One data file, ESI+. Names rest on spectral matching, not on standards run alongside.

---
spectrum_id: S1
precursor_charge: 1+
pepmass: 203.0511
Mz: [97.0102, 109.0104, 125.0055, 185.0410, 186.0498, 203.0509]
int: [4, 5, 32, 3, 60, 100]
annotation: ["C5H5S+ loss of C7H6O", "C6H5S+ loss of C6H6O", "C6H5OS+ from *S(=O)c1ccccc1", "C12H9S+ loss of H2O", "C12H10S+•", "C12H11OS+ (precursor)"]
Call: Level 2: Diphenylsulfoxide | C12H10OS | [M+H]+ | c1ccccc1S(=O)c1ccccc1. Class: Benzenoids / Benzene and substituted derivatives. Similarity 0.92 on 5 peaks. Retention time: 235 s.

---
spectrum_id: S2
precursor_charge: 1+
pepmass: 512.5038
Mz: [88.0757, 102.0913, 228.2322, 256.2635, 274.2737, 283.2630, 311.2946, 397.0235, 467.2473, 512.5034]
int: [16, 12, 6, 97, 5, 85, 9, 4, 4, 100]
annotation: ["C4H10NO+", "C5H12NO+", "C14H30NO+", "C16H34NO+", "C16H36NO2+", "C18H35O2+", "C20H39O2+", null, null, "C32H66NO3+ (precursor)"]
Call: The ion is C32H66NO3+. Estimated probability 0.99. Retention time: 477 s.

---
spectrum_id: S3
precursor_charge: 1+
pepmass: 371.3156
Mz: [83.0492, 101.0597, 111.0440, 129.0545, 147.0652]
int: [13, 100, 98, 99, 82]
annotation: ["C5H7O+", "C5H9O2+", "C6H7O2+", "C6H9O3+", "C6H11O4+"]
Call: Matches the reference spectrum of Di(2-ethylhexyl) adipate. Formula C22H42O4, ion [M+H]+, structure CCCCC(CC)COC(=O)CCCCC(=O)OCC(CC)CCCC. Isomers are not excluded. Belongs to Lipids and lipid-like molecules / Fatty Acyls. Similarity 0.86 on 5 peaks. Retention time: 495 s.

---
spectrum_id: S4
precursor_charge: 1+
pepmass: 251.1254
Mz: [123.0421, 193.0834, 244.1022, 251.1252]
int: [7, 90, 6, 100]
annotation: ["C5H8NaO2+ loss of C7H12O2", "C9H14NaO3+ loss of C3H6O", null, "C12H20NaO4+ (precursor)"]
Call: The ion is C12H20NaO4+. Estimated probability 0.96. Retention time: 509 s.

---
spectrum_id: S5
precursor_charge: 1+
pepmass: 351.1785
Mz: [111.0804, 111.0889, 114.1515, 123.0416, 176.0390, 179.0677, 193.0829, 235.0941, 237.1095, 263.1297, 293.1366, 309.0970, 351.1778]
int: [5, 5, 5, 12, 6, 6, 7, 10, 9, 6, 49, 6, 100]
annotation: ["C7H11O+", null, null, "C5H8NaO2+", null, "C8H12NaO3+ loss of C9H16O3", "C9H14NaO3+ loss of C8H14O3", "C11H16NaO4+ loss of C6H12O2", "C11H18NaO4+ loss of C6H10O2", null, null, null, "C17H28NaO6+ (precursor)"]
Call: C17H28NaO6+; most likely C17H28O6 as [M+Na]+. No structure assigned. Estimated probability 0.90. Retention time: 565 s.
Candidates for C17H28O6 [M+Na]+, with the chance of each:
  CC(=O)OC1C2OC(C)(C)OC2CCC12OC(C)(C)OC2(C)C: 6%
  CC(C)C=CC1(O)C(C2COC(C)(C)O2)OC2OC(C)(C)OC21: 5%
  none of these: 89%

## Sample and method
Study organism: Homo sapiens
Acquired on: Q Exactive
Material: surface swab
Extract: ethanol
Setting: house
Data set: Homechem LCMS data
